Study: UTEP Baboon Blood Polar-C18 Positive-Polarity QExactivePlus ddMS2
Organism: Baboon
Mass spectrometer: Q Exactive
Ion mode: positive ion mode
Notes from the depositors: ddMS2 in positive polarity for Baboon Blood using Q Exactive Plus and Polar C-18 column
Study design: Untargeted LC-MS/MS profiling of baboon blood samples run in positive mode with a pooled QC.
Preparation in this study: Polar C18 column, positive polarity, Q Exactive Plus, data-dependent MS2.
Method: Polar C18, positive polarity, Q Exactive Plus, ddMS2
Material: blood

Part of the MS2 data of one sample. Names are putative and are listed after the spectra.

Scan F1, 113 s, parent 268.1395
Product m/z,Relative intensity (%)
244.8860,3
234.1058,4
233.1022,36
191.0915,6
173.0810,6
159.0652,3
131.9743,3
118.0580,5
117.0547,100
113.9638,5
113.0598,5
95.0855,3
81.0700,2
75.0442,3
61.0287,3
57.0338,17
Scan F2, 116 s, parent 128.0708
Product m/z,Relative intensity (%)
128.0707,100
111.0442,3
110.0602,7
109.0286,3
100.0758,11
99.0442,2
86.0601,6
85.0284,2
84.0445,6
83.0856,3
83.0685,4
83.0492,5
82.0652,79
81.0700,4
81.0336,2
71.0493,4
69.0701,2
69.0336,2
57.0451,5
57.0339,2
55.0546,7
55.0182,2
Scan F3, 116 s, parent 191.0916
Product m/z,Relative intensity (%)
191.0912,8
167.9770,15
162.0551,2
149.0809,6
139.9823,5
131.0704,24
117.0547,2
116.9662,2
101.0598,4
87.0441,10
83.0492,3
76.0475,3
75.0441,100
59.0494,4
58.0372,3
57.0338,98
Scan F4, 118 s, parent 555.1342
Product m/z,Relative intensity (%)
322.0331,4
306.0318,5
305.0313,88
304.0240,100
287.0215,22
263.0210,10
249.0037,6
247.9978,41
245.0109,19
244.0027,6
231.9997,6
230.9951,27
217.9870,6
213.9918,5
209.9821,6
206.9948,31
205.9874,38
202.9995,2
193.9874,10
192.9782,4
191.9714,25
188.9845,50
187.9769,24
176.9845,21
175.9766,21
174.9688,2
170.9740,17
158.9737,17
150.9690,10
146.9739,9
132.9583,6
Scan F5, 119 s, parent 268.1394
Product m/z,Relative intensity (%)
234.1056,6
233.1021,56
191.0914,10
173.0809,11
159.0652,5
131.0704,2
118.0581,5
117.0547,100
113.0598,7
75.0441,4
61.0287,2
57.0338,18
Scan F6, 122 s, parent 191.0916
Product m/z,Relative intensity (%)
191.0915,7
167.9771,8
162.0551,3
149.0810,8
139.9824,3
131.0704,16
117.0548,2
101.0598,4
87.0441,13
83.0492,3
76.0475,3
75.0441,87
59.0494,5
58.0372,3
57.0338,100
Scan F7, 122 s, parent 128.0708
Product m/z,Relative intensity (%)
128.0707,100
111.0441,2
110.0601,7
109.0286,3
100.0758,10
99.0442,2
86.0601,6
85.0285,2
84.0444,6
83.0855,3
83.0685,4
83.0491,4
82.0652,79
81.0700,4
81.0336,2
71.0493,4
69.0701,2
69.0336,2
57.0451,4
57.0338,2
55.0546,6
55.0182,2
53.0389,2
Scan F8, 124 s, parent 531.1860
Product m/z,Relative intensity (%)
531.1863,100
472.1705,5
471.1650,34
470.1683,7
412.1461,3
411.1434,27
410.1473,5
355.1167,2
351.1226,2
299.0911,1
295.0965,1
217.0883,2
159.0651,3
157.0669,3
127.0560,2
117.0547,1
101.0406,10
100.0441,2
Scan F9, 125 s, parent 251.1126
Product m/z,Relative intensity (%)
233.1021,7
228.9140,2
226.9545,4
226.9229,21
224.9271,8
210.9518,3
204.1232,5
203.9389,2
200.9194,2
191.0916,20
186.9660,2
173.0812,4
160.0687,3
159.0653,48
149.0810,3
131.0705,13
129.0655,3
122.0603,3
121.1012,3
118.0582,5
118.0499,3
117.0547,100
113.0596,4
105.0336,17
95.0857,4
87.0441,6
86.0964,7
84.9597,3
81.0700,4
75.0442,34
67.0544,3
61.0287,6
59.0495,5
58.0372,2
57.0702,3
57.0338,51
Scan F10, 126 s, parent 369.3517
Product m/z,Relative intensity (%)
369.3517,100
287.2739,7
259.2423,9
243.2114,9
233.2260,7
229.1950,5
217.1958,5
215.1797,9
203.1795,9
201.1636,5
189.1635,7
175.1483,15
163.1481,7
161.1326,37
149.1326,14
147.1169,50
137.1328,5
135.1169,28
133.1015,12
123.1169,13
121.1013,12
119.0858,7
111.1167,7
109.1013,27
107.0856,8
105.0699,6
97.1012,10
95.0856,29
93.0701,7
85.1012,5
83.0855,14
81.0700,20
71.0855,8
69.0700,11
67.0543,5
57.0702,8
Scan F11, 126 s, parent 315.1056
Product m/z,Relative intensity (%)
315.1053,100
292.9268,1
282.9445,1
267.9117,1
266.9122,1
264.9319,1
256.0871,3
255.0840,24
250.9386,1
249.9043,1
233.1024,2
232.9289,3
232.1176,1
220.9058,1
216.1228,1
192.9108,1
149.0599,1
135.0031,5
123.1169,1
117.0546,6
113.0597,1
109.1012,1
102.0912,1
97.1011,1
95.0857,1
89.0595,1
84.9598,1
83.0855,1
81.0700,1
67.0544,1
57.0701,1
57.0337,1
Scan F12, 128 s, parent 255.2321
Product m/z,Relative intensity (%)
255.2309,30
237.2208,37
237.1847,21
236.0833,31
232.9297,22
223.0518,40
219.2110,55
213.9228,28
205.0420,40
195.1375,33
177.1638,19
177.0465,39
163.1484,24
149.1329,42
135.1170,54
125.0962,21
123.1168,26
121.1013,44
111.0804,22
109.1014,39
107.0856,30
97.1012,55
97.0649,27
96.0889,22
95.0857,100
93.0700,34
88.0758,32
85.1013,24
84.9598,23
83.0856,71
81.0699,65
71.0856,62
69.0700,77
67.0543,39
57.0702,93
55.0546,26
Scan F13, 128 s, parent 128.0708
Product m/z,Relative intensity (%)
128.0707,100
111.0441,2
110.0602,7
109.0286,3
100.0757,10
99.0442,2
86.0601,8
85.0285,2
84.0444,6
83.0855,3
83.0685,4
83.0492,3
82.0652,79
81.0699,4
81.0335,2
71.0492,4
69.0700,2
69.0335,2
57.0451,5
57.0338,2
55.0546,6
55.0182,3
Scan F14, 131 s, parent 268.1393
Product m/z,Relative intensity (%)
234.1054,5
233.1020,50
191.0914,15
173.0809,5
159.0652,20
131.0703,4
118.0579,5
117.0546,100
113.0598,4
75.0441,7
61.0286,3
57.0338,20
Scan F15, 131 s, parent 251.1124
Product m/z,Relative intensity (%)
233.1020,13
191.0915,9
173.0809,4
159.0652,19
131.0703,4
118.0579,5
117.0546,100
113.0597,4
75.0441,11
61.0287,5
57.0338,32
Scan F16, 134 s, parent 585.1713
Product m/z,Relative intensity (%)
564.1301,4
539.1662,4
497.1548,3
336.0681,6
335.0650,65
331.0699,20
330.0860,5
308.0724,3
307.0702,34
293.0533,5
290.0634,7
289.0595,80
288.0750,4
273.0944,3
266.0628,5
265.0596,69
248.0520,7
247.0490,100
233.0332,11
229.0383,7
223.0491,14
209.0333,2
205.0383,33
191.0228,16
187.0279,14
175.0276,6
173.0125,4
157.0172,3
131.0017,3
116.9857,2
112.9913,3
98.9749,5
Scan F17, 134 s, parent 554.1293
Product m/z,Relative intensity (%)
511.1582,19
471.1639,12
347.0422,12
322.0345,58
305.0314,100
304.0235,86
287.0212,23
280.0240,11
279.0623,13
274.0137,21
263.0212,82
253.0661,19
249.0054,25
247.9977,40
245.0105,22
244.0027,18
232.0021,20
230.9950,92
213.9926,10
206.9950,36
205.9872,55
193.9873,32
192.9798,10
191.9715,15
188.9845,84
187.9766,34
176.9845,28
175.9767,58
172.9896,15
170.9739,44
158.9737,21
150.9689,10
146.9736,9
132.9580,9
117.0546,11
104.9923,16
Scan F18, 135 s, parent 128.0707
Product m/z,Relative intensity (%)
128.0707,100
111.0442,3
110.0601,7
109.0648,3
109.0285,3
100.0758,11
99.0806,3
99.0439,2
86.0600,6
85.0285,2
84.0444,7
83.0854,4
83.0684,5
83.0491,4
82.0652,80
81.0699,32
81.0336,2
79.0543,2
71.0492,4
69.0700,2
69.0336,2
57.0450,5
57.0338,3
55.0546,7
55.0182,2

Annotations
F1 (268.1395): C10H22NO7+; most likely C10H18O7 as [M+NH4]+. No structure assigned. Confidence 0.99.
Peaks:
57.0338 = C3H5O+
113.0598 = C6H9O2+ loss of C4H13NO5
117.0547 = C5H9O3+ loss of C5H13NO4
173.0810 = C8H13O4+ loss of C2H9NO3
191.0915 = C8H15O5+ loss of C2H7NO2
233.1022 = C10H17O6+ loss of H2O + NH3
Chance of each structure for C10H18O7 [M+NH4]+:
CC(=O)OCC(CO)OC(CO)COC(C)=O, p=0.15
[3-(3-acetyloxy-2-hydroxypropoxy)-2-hydroxypropyl] acetate, CC(=O)OCC(O)COCC(O)COC(C)=O, p=0.05
CC(=O)OC(CO)COCC(CO)OC(C)=O, p=0.05
[3-(2-acetyloxy-3-hydroxypropoxy)-2-hydroxypropyl] acetate, CC(=O)OCC(O)COCC(CO)OC(C)=O, p=0.04
other, p=0.71
F2 (128.0708): Composition C6H10NO2+; not identified further. Confidence 1.00.
Peaks:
55.0546 = C4H7+ loss of C2H3NO2
71.0493 = C4H7O+ loss of C2H3NO
82.0652 = C5H8N+ loss of CH2O2
83.0492 = C5H7O+ loss of CH3NO
84.0445 = C4H6NO+ loss of C2H4O
86.0601 = C4H8NO+ loss of C2H2O
100.0758 = C5H10NO+ loss of CO
110.0602 = C6H8NO+ loss of H2O
128.0707 = C6H10NO2+ precursor
F3 (191.0916): Composition C8H15O5+; not identified further. Possibly formed in the source.
Peaks:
57.0338 = C3H5O+ loss of C5H10O4
75.0441 = C3H7O2+ loss of C5H8O3
87.0441 = C4H7O2+ loss of C4H8O3
131.0704 = C6H11O3+ loss of C2H4O2
149.0809 = C6H13O4+ loss of C2H2O
191.0912 = C8H15O5+ precursor
F4 (555.1342): No confident match or formula.
F5 (268.1394): C10H22NO7+; most likely C10H18O7 as [M+NH4]+. No structure assigned. Confidence 0.97.
Peaks:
57.0338 = C3H5O+
75.0441 = C3H7O2+ loss of C7H15NO5
113.0598 = C6H9O2+ loss of C4H13NO5
117.0547 = C5H9O3+ loss of C5H13NO4
159.0652 = C7H11O4+ loss of C3H11NO3
173.0809 = C8H13O4+ loss of C2H9NO3
191.0914 = C8H15O5+ loss of C2H7NO2
233.1021 = C10H17O6+ loss of H2O + NH3
Chance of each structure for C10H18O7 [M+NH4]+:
CC(=O)OCC(CO)OC(CO)COC(C)=O, p=0.16
[2-acetyloxy-3-(2,3-dihydroxypropoxy)propyl] acetate, CC(=O)OCC(COCC(O)CO)OC(C)=O, p=0.09
[3-(3-acetyloxy-2-hydroxypropoxy)-2-hydroxypropyl] acetate, CC(=O)OCC(O)COCC(O)COC(C)=O, p=0.05
CC(=O)OCC(COC(CO)CO)OC(C)=O (in silico), p=0.04
[3-(2-acetyloxy-3-hydroxypropoxy)-2-hydroxypropyl] acetate, CC(=O)OCC(O)COCC(CO)OC(C)=O, p=0.04
other, p=0.62
F6 (191.0916): Composition C8H15O5+; not identified further. Possibly formed in the source.
Peaks:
57.0338 = C3H5O+ loss of C5H10O4
59.0494 = C3H7O+ loss of C5H8O4
75.0441 = C3H7O2+ loss of C5H8O3
87.0441 = C4H7O2+ loss of C4H8O3
131.0704 = C6H11O3+ loss of C2H4O2
149.0810 = C6H13O4+ loss of C2H2O
191.0915 = C8H15O5+ precursor
F7 (128.0708): Composition C6H10NO2+; not identified further. Confidence 1.00.
Peaks:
55.0546 = C4H7+ loss of C2H3NO2
71.0493 = C4H7O+ loss of C2H3NO
82.0652 = C5H8N+ loss of CH2O2
83.0491 = C5H7O+ loss of CH3NO
84.0444 = C4H6NO+ loss of C2H4O
86.0601 = C4H8NO+ loss of C2H2O
100.0758 = C5H10NO+ loss of CO
110.0601 = C6H8NO+ loss of H2O
128.0707 = C6H10NO2+ precursor
F8 (531.1860): No annotation.
F9 (251.1126): C10H19O7+; most likely C10H18O7 as [M+H]+. No structure assigned.
Peaks:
57.0338 = C3H5O+ loss of C7H14O6
59.0495 = C3H7O+ loss of C7H12O6
61.0287 = C2H5O2+ loss of C8H14O5
75.0442 = C3H7O2+ loss of C7H12O5
87.0441 = C4H7O2+ loss of C6H12O5
105.0336 = C7H5O+ loss of C3H14O6
113.0596 = C6H9O2+ loss of C4H10O5
117.0547 = C5H9O3+ loss of C5H10O4
131.0705 = C6H11O3+ loss of C4H8O4
159.0653 = C7H11O4+ loss of C3H8O3
191.0916 = C8H15O5+ loss of C2H4O2
233.1021 = C10H17O6+ loss of H2O
Chance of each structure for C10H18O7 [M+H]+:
CC(=O)OCC(CO)OC(CO)COC(C)=O, p=0.18
[2-acetyloxy-3-(2,3-dihydroxypropoxy)propyl] acetate, CC(=O)OCC(COCC(O)CO)OC(C)=O, p=0.10
CC(=O)OC(CO)COCC(CO)OC(C)=O, p=0.06
[3-(2-acetyloxy-3-hydroxypropoxy)-2-hydroxypropyl] acetate, CC(=O)OCC(O)COCC(CO)OC(C)=O, p=0.05
[3-(3-acetyloxy-2-hydroxypropoxy)-2-hydroxypropyl] acetate, CC(=O)OCC(O)COCC(O)COC(C)=O, p=0.05
other, p=0.56
F10 (369.3517): Composition C27H45+; not identified further. Likely class: Steroids and steroid derivatives. Confidence 1.00.
Peaks:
57.0702 = C4H9+
67.0543 = C5H7+
69.0700 = C5H9+
71.0855 = C5H11+
81.0700 = C6H9+
83.0855 = C6H11+
85.1012 = C6H13+
93.0701 = C7H9+
95.0856 = C7H11+
97.1012 = C7H13+
105.0699 = C8H9+
107.0856 = C8H11+
109.1013 = C8H13+
111.1167 = C8H15+
119.0858 = C9H11+
121.1013 = C9H13+
123.1169 = C9H15+
133.1015 = C10H13+
135.1169 = C10H15+
137.1328 = C10H17+
147.1169 = C11H15+
149.1326 = C11H17+
161.1326 = C12H17+
163.1481 = C12H19+
175.1483 = C13H19+ loss of C14H26
189.1635 = C14H21+ loss of C13H24
201.1636 = C15H21+ loss of C12H24
203.1795 = C15H23+ loss of C12H22
215.1797 = C16H23+ loss of C11H22
217.1958 = C16H25+ loss of C11H20
229.1950 = C17H25+ loss of C10H20
233.2260 = C17H29+ loss of C10H16
243.2114 = C18H27+ loss of C9H18
259.2423 = C19H31+ loss of C8H14
287.2739 = C21H35+ loss of C6H10
369.3517 = C27H45+ precursor
F11 (315.1056): C12H20NaO8+; most likely C12H20O8 as [M+Na]+. No structure assigned. Likely class: Glycerolipids. Confidence 0.98.
Peaks:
81.0700 = C6H9+
113.0597 = C6H9O2+
117.0546 = C5H9O3+ loss of C7H11NaO5
149.0599 = C9H9O2+ loss of C3H11NaO6
233.1024 = C10H17O6+ loss of C2H3NaO2
255.0840 = C10H16NaO6+ loss of C2H4O2
315.1053 = C12H20NaO8+ precursor
Chance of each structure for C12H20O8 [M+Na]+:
[3-(2,3-diacetyloxypropoxy)-2-hydroxypropyl] acetate, CC(=O)OCC(O)COCC(COC(C)=O)OC(C)=O, p=0.30
CC(=O)OCC(COCC(CO)OC(C)=O)OC(C)=O, p=0.18
[2-(2,3-diacetyloxypropoxy)-3-hydroxypropyl] acetate, CC(=O)OCC(CO)OCC(COC(C)=O)OC(C)=O, p=0.08
[3-acetyloxy-2-(2-acetyloxy-1-methoxyethoxy)propyl] acetate, COC(COC(C)=O)OC(COC(C)=O)COC(C)=O, p=0.04
other, p=0.40
F12 (255.2321): Composition C16H31O2+; not identified further. Likely class: Fatty Acyls.
Peaks:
55.0546 = C4H7+
57.0702 = C4H9+ loss of C12H22O2
67.0543 = C5H7+ loss of C11H24O2
69.0700 = C5H9+ loss of C11H22O2
71.0856 = C5H11+ loss of C11H20O2
81.0699 = C6H9+ loss of C10H22O2
83.0856 = C6H11+ loss of C10H20O2
85.1013 = C6H13+ loss of C10H18O2
93.0700 = C7H9+ loss of C9H22O2
95.0857 = C7H11+ loss of C9H20O2
97.0649 = C6H9O+ loss of C10H22O
97.1012 = C7H13+ loss of C9H18O2
107.0856 = C8H11+ loss of C8H20O2
109.1014 = C8H13+ loss of C8H18O2
111.0804 = C7H11O+ loss of C9H20O
121.1013 = C9H13+ loss of C7H18O2
123.1168 = C9H15+ loss of C7H16O2
125.0962 = C8H13O+ loss of C8H18O
135.1170 = C10H15+ loss of C6H16O2
177.1638 = C13H21+ loss of C3H10O2
219.2110 = C16H27+ loss of 2 H2O
237.2208 = C16H29O+ loss of H2O
255.2309 = C16H31O2+ precursor
F13 (128.0708): Composition C6H10NO2+; not identified further. Likely class: Carboxylic acids and derivatives.
Peaks:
55.0546 = C4H7+ loss of C2H3NO2
71.0492 = C4H7O+ loss of C2H3NO
82.0652 = C5H8N+ loss of CH2O2
83.0492 = C5H7O+ loss of CH3NO
84.0444 = C4H6NO+ loss of C2H4O
86.0601 = C4H8NO+ loss of C2H2O
100.0757 = C5H10NO+ loss of CO
110.0602 = C6H8NO+ loss of H2O
128.0707 = C6H10NO2+ precursor
F14 (268.1393): C10H22NO7+; most likely C10H18O7 as [M+NH4]+. No structure assigned. Confidence 0.98.
Peaks:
57.0338 = C3H5O+
75.0441 = C3H7O2+ loss of C7H15NO5
117.0546 = C5H9O3+ loss of C5H13NO4
159.0652 = C7H11O4+ loss of C3H11NO3
173.0809 = C8H13O4+ loss of C2H9NO3
191.0914 = C8H15O5+ loss of C2H7NO2
233.1020 = C10H17O6+ loss of H2O + NH3
Chance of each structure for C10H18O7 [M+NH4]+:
CC(=O)OCC(CO)OC(CO)COC(C)=O, p=0.16
[2-acetyloxy-3-(2,3-dihydroxypropoxy)propyl] acetate, CC(=O)OCC(COCC(O)CO)OC(C)=O, p=0.09
[3-(3-acetyloxy-2-hydroxypropoxy)-2-hydroxypropyl] acetate, CC(=O)OCC(O)COCC(O)COC(C)=O, p=0.05
CC(=O)OCC(COC(CO)CO)OC(C)=O (in silico), p=0.04
[3-(2-acetyloxy-3-hydroxypropoxy)-2-hydroxypropyl] acetate, CC(=O)OCC(O)COCC(CO)OC(C)=O, p=0.04
other, p=0.62
F15 (251.1124): C10H19O7+; most likely C10H18O7 as [M+H]+. No structure assigned.
Peaks:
57.0338 = C3H5O+ loss of C7H14O6
61.0287 = C2H5O2+ loss of C8H14O5
75.0441 = C3H7O2+ loss of C7H12O5
113.0597 = C6H9O2+ loss of C4H10O5
117.0546 = C5H9O3+ loss of C5H10O4
131.0703 = C6H11O3+ loss of C4H8O4
159.0652 = C7H11O4+ loss of C3H8O3
191.0915 = C8H15O5+ loss of C2H4O2
233.1020 = C10H17O6+ loss of H2O
Chance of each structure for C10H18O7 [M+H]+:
CC(=O)OCC(CO)OC(CO)COC(C)=O, p=0.18
[2-acetyloxy-3-(2,3-dihydroxypropoxy)propyl] acetate, CC(=O)OCC(COCC(O)CO)OC(C)=O, p=0.10
CC(=O)OC(CO)COCC(CO)OC(C)=O, p=0.06
[3-(2-acetyloxy-3-hydroxypropoxy)-2-hydroxypropyl] acetate, CC(=O)OCC(O)COCC(CO)OC(C)=O, p=0.05
[3-(3-acetyloxy-2-hydroxypropoxy)-2-hydroxypropyl] acetate, CC(=O)OCC(O)COCC(O)COC(C)=O, p=0.05
other, p=0.56
F16 (585.1713): No confident match or formula.
F17 (554.1293): Unassigned.
F18 (128.0707): Composition C6H10NO2+; not identified further.
Peaks:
55.0546 = C4H7+ loss of C2H3NO2
71.0492 = C4H7O+ loss of C2H3NO
82.0652 = C5H8N+ loss of CH2O2
83.0491 = C5H7O+ loss of CH3NO
84.0444 = C4H6NO+ loss of C2H4O
86.0600 = C4H8NO+ loss of C2H2O
100.0758 = C5H10NO+ loss of CO
110.0601 = C6H8NO+ loss of H2O
128.0707 = C6H10NO2+ precursor
